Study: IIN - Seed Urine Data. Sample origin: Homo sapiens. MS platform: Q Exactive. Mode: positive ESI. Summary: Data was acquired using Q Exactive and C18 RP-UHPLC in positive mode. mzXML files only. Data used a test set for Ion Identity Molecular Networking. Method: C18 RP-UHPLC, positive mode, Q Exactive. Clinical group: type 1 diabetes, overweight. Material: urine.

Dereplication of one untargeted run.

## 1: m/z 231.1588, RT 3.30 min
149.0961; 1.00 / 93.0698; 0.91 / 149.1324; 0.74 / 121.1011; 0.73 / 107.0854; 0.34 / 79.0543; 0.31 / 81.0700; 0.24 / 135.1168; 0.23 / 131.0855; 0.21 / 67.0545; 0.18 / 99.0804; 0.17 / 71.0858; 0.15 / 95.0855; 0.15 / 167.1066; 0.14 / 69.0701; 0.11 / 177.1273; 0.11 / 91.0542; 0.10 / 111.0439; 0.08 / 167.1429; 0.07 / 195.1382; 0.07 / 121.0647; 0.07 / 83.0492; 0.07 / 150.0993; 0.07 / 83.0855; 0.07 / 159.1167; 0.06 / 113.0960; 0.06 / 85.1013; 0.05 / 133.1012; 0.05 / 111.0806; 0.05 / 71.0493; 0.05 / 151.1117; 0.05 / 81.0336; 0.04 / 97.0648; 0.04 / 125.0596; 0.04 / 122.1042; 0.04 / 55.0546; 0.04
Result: Composition C12H23O4+; not identified further. Likely class: Fatty Acyls.
Annotated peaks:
55.0546 C4H7+
67.0545 C5H7+
69.0701 C5H9+
71.0493 C4H7O+
71.0858 C5H11+
79.0543 C6H7+
81.0336 C5H5O+
81.0700 C6H9+
83.0492 C5H7O+
83.0855 C6H11+
85.1013 C6H13+
91.0542 C7H7+
93.0698 C7H9+
95.0855 C7H11+
97.0648 C6H9O+
99.0804 C6H11O+
107.0854 C8H11+
111.0439 C6H7O2+
111.0806 C7H11O+
113.0960 C7H13O+
121.0647 C8H9O+
121.1011 C9H13+
125.0596 C7H9O2+
131.0855 C10H11+
133.1012 C10H13+
135.1168 C10H15+
149.0961 C10H13O+
149.1324 C11H17+
151.1117 C10H15O+
159.1167 C12H15+
167.1066 C10H15O2+
167.1429 C11H19O+
177.1273 C12H17O+
195.1382 C12H19O2+

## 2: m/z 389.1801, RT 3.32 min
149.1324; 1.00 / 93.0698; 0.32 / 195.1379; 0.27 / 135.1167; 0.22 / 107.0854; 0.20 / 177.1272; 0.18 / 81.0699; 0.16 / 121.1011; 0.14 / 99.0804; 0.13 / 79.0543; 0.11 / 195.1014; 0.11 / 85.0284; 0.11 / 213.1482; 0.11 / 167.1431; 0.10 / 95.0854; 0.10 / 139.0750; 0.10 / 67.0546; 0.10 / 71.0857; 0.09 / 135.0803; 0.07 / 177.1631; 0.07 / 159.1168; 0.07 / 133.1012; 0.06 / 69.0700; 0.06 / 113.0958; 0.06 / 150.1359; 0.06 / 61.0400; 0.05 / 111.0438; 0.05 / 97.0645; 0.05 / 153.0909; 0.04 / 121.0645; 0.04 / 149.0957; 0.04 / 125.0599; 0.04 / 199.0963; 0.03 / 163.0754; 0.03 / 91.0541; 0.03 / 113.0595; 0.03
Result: Composition C18H29O9+; not identified further.
Annotated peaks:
67.0546 C5H7+
69.0700 C5H9+
71.0857 C5H11+
79.0543 C6H7+
81.0699 C6H9+
85.0284 C4H5O2+
93.0698 C7H9+
95.0854 C7H11+
97.0645 C6H9O+
99.0804 C6H11O+
107.0854 C8H11+
111.0438 C6H7O2+
113.0958 C7H13O+
121.0645 C8H9O+
121.1011 C9H13+
133.1012 C10H13+
135.0803 C9H11O+
135.1167 C10H15+
139.0750 C8H11O2+
149.1324 C11H17+
153.0909 C9H13O2+
159.1168 C12H15+
167.1431 C11H19O+
177.1272 C12H17O+
177.1631 C13H21+
195.1014 C11H15O3+
195.1379 C12H19O2+
213.1482 C12H21O3+

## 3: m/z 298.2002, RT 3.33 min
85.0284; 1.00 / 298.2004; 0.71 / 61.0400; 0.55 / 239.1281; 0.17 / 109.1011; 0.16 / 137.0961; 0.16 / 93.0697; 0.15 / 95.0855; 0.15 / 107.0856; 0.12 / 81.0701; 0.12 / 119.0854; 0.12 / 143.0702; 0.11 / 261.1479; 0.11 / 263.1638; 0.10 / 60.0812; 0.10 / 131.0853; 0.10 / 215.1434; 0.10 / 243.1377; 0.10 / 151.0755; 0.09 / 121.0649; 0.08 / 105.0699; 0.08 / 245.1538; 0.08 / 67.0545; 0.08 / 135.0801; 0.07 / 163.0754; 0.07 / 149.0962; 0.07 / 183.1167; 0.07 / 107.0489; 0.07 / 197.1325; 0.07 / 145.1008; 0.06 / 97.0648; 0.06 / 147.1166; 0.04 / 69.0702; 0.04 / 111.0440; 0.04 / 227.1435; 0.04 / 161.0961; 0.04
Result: [M+H]+ of CAR 9:2, C16H27NO4 (rule-based lipid annotation). The chain is known only by its carbons and double bonds.
Annotated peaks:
60.0812 C3H10N+
67.0545 C5H7+
69.0702 C5H9+
81.0701 C6H9+
85.0284 C4H5O2+
93.0697 C7H9+
95.0855 C7H11+
97.0648 C6H9O+
105.0699 C8H9+
107.0489 C7H7O+
107.0856 C8H11+
109.1011 C8H13+
119.0854 C9H11+
121.0649 C8H9O+
131.0853 C10H11+
135.0801 C9H11O+
137.0961 C9H13O+
143.0702 C7H11O3+
145.1008 C11H13+
147.1166 C11H15+
149.0962 C10H13O+
151.0755 C9H11O2+
163.0754 C10H11O2+
183.1167 C14H15+
197.1325 C15H17+
215.1434 C15H19O+
239.1281 C13H19O4+
245.1538 C16H21O2+
263.1638 C16H23O3+
298.2004 precursor
